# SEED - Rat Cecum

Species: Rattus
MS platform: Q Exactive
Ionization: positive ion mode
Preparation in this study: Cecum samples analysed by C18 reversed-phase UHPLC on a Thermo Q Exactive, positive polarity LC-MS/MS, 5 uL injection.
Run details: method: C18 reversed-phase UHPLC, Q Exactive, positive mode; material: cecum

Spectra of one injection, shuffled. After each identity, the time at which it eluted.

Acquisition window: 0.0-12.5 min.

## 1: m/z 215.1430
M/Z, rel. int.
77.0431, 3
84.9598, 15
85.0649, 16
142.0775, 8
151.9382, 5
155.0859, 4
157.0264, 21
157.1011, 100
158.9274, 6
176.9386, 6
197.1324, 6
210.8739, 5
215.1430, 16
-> Fragment formulas: 197.1324 C15H17+, 157.1011 C12H13+, 85.0649 C5H9O+. The ion is C15H19O+. (p = 1.00). RT 4.18 min.

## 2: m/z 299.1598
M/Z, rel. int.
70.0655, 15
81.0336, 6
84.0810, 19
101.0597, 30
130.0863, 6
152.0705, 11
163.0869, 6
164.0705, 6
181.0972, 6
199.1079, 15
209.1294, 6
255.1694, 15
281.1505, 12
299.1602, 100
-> Best ion formula, uncertain: C14H23N2O5+. (p = 0.84). RT 0.44 min.

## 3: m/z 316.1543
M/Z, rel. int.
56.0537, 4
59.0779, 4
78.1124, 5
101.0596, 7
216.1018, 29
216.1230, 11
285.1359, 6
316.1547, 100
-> Fragments: 216.1230 C10H18NO4+, 216.1018 C13H14NO2+, 101.0596 C5H9O2+. The ion is C18H22NO4+. (p = 0.98). RT 1.44 min.

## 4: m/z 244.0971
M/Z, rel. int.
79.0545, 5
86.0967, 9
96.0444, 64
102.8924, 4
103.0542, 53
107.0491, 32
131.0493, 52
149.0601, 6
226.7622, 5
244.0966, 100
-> Fragments: 131.0493 C9H7O+, 107.0491 C7H7O+, 103.0542 C8H7+, 96.0444 C5H6NO+. The ion is C14H14NO3+. Class: Phenylpropanoic acids. (p = 0.94). RT 2.19 min.
Structure candidates for C14H14NO3 [M]+, most likely first: 2-(3-hydroxypyridin-1-ium-1-yl)-3-phenylpropanoate, O=C(O)C(Cc1ccccc1)[n+]1cccc(O)c1 0.30; other 0.70

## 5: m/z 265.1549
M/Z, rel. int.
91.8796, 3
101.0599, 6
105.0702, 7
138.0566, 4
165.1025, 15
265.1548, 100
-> Main product ions: 165.1025 C9H13N2O+, 105.0702 C8H9+, 101.0599 C5H9O2+. The ion is C14H21N2O3+. (p = 0.97). RT 0.79 min.

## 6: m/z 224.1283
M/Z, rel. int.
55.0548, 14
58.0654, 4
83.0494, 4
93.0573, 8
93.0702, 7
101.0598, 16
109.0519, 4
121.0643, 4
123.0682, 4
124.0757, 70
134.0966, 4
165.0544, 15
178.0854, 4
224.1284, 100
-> Fragment formulas: 165.0544 C9H9O3+, 124.0757 C7H10NO+, 101.0598 C5H9O2+, 55.0548 C4H7+. Best ion formula, uncertain: C12H18NO3+. (p = 0.65). RT 2.91 min.

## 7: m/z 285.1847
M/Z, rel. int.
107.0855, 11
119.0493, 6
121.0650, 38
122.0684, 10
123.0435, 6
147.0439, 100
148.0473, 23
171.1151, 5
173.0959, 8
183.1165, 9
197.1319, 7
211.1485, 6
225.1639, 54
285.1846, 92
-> Fragments: 225.1639 C17H21+, 183.1165 C14H15+, 173.0959 C12H13O+, 147.0439 C9H7O2+, 121.0650 C8H9O+, 107.0855 C8H11+. The ion is C19H25O2+. (p = 0.99). RT 3.58 min.

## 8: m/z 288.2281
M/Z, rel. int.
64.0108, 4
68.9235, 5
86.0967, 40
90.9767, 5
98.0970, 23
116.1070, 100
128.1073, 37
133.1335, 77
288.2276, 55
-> Main product ions: 133.1335 C6H17N2O+, 128.1073 C7H14NO+, 116.1070 C6H14NO+, 86.0967 C5H12N+. C14H30N3O3+; most likely C14H29N3O3 as [M+H]+. No structure assigned. Class: Carboxylic acids and derivatives. (p = 0.95). RT 0.67 min.

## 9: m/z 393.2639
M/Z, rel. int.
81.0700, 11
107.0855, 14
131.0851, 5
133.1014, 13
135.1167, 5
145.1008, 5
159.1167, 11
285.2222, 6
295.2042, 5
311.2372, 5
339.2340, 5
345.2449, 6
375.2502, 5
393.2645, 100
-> Peaks explained: 285.2222 C20H29O+, 159.1167 C12H15+, 145.1008 C11H13+, 133.1014 C10H13+, 107.0855 C8H11+, 81.0700 C6H9+. Best ion formula, uncertain: C23H37O5+. (p = 0.89). RT 3.09 min.

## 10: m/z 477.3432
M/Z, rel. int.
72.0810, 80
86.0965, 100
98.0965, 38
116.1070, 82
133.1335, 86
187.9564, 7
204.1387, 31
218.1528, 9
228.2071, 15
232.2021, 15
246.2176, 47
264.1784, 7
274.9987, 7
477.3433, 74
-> C26H45N4O4+; most likely C26H44N4O4 as [M+H]+. No structure assigned. Class: Carboxylic acids and derivatives. (p = 0.99). RT 3.75 min.

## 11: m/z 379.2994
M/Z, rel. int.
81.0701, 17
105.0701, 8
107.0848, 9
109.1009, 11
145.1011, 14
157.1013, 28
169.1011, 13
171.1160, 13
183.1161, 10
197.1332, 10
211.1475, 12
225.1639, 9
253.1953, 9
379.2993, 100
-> Assigned ions: 211.1475 C16H19+, 171.1160 C13H15+, 169.1011 C13H13+, 157.1013 C12H13+, 145.1011 C11H13+, 81.0701 C6H9+. The ion is C27H39O+. Class: Steroids and steroid derivatives. (p = 1.00). RT 4.15 min.
Structure candidates for C27H42O3 [M+H-2H2O]+, most likely first: CC(CCCC(C)C1CCC2C3=CC=C4CC(O)CCC4(C)C3CCC21C)C(=O)O 0.07; CC(CCC(=O)C(C)(C)O)C1CCC2C3=CC=C4CCCC(O)C4(C)C3CCC21C 0.05; CC(CCC(=O)C(C)(C)O)C1CCC2C3=CC=C4CC(O)CCC4(C)C3CCC21C 0.04; other 0.84

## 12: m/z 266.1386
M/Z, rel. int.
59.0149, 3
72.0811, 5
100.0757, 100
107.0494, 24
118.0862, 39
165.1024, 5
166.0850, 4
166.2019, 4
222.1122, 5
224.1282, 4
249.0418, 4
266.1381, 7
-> Fragment formulas: 118.0862 C5H12NO2+, 107.0494 C7H7O+, 100.0757 C5H10NO+. The ion is C14H20NO4+. (p = 1.00). RT 2.83 min.

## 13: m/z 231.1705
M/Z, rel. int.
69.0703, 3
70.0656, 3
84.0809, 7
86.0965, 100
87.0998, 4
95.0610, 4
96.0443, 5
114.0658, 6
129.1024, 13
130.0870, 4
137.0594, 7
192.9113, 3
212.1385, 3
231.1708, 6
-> Assigned ions: 129.1024 C6H13N2O+, 96.0443 C5H6NO+, 86.0965 C5H12N+, 84.0809 C5H10N+. C11H23N2O3+; most likely C11H22N2O3 as [M+H]+. No structure assigned. Class: Carboxylic acids and derivatives. (p = 0.94). RT 0.66 min.

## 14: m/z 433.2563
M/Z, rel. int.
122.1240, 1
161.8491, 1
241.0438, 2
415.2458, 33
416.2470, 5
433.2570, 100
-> The ion is C23H38NaO6+. (p = 0.95). RT 3.11 min.

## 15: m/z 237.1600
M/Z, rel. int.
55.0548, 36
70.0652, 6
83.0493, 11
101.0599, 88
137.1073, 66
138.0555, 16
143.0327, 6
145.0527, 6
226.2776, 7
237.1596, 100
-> Fragment formulas: 138.0555 C7H8NO2+, 137.1073 C8H13N2+, 101.0599 C5H9O2+, 55.0548 C4H7+. The ion is C13H21N2O2+. (p = 0.98). RT 0.75 min.

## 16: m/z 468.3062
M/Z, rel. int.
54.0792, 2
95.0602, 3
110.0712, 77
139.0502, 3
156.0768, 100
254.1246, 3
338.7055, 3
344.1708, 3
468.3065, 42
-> Peaks explained: 156.0768 C6H10N3O2+, 110.0712 C5H8N3+. C24H42N3O6+; most likely C24H41N3O6 as [M+H]+. No structure assigned. Class: Carboxylic acids and derivatives. (p = 0.96). RT 3.64 min.

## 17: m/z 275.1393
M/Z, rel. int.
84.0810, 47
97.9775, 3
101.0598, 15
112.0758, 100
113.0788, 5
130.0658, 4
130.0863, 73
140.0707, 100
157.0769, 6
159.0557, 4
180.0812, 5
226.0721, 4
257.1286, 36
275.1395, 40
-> Fragment formulas: 140.0707 C7H10NO2+, 112.0758 C6H10NO+. C15H19N2O3+; most likely C15H18N2O3 as [M+H]+. No structure assigned. (p = 0.96). RT 2.51 min.
Structure candidates for C15H18N2O3 [M+H]+, most likely first: O=C(O)CCCCNCC(=O)c1c[nH]c2ccccc12 (in silico) 0.10; other 0.90

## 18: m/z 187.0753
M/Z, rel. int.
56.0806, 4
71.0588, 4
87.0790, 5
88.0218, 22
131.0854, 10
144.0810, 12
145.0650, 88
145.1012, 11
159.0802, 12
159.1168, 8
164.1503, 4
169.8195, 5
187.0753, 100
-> The ion is C12H11O2+. (p = 0.99). RT 3.29 min.

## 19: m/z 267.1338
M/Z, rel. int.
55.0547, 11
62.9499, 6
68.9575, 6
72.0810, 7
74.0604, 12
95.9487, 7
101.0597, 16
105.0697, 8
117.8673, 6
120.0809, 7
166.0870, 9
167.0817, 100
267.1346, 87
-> Peaks explained: 167.0817 C8H11N2O2+, 166.0870 C9H12NO2+, 105.0697 C8H9+, 101.0597 C5H9O2+, 74.0604 C3H8NO+, 55.0547 C4H7+. C13H19N2O4+; most likely C13H18N2O4 as [M+H]+. No structure assigned. Class: Carboxylic acids and derivatives. (p = 0.93). RT 0.95 min.
Structure candidates for C13H18N2O4 [M+H]+, most likely first: H-Thr-Phe-OH, CC(O)C(N)C(=O)NC(Cc1ccccc1)C(=O)O 0.30; other 0.70

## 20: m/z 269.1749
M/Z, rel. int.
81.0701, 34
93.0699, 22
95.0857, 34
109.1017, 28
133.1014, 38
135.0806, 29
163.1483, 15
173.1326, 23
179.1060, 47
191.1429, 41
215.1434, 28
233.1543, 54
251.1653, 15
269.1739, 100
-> Peaks explained: 233.1543 C15H21O2+, 179.1060 C11H15O2+. C15H25O4+; most likely C15H24O4 as [M+H]+. No structure assigned. (p = 0.87). RT 2.34 min.
Structure candidates for C15H24O4 [M+H]+, most likely first: Deoxydihydro-artemisinin, CC1CCC2C(C)C(O)OC3OC4(C)CCC1C32O4 0.10; CC1CCC2C(C)COC3OC4(C)CCC1C32OO4 0.03; other 0.87

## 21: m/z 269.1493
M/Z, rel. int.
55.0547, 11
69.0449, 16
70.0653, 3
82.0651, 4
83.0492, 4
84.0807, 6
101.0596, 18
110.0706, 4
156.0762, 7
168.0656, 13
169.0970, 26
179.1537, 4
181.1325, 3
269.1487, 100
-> Best ion formula, uncertain: C13H21N2O4+. This ion alone may not settle the call. (p = 0.83). RT 0.56 min.

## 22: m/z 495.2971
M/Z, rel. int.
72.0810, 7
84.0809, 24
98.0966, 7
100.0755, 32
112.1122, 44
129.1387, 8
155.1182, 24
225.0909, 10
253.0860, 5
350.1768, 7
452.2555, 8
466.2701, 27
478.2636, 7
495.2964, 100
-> Fragment formulas: 112.1122 C7H14N+, 100.0755 C5H10NO+. C28H39N4O4+; most likely C28H38N4O4 as [M+H]+. No structure assigned. Class: Macrolactams. (p = 0.92). RT 2.47 min.
Structure candidates for C28H38N4O4 [M+H]+, most likely first: O=C1CC2NCCCNCCCCN(CCCN1)C(=O)CCc1ccc(O)c(c1)Oc1ccc2cc1 (in silico) 0.17; O=C1CC2NCCCNCCCCN(CCCN1)C(=O)C(Cc1ccc(O)cc1)c1cc2ccc1O (in silico) 0.03; other 0.80

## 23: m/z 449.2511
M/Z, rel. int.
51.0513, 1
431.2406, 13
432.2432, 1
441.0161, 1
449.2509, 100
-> The ion is C23H38NaO7+. (p = 0.90). RT 2.75 min.

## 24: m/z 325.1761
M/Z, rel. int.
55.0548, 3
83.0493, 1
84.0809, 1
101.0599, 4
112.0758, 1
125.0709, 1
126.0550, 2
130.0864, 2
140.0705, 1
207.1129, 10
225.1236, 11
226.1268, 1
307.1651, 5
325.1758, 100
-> Assigned ions: 225.1236 C11H17N2O3+, 207.1129 C11H15N2O2+. Best ion formula, uncertain: C16H25N2O5+. (p = 0.80). RT 2.46 min.

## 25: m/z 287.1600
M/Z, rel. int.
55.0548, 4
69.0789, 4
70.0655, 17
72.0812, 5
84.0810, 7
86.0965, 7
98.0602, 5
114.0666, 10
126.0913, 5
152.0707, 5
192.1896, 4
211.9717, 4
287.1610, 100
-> Main product ions: 126.0913 C7H12NO+, 86.0965 C5H12N+, 84.0810 C5H10N+, 70.0655 C4H8N+. The ion is C13H23N2O5+. (p = 0.90). RT 0.58 min.

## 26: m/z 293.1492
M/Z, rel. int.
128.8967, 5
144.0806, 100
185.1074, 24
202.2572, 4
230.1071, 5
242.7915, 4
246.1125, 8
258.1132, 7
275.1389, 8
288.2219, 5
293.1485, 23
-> Peaks explained: 246.1125 C14H16NO3+, 185.1074 C12H13N2+, 144.0806 C10H10N+. C15H21N2O4+; most likely C15H20N2O4 as [M+H]+. No structure assigned. (p = 0.80). RT 1.68 min.
Structure candidates for C15H20N2O4 [M+H]+, most likely first: 2-[2-(1H-indol-3-yl)ethylamino]oxane-3,4,5-triol, OC1COC(NCCc2c[nH]c3ccccc23)C(O)C1O 0.08; OCC(O)C(O)C(O)C1NCCc2c1[nH]c1ccccc21 (in silico) 0.08; other 0.84

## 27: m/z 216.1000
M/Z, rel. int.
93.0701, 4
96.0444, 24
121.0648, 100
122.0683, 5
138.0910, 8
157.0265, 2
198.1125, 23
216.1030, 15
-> The ion is C11H15NNaO2+. This ion alone may not settle the call. (p = 0.96). RT 0.69 min.

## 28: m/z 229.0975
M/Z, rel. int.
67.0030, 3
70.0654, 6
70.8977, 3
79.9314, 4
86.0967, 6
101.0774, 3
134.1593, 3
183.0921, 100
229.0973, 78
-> Peaks explained: 183.0921 C12H11N2+, 70.0654 C4H8N+. Best ion formula, uncertain: C13H13N2O2+. (p = 0.76). RT 2.26 min.
Structure candidates for C13H12N2O2 [M+H]+, most likely first: CC1=NC(C(=O)O)Cc2c1[nH]c1ccccc21 0.32; other 0.68

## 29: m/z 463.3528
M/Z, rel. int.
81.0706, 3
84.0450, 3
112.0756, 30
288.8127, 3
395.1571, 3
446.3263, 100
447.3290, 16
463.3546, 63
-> Main product ions: 446.3263 C27H44NO4+, 112.0756 C6H10NO+. Best ion formula, uncertain: C27H47N2O4+. (p = 0.82). RT 3.74 min.
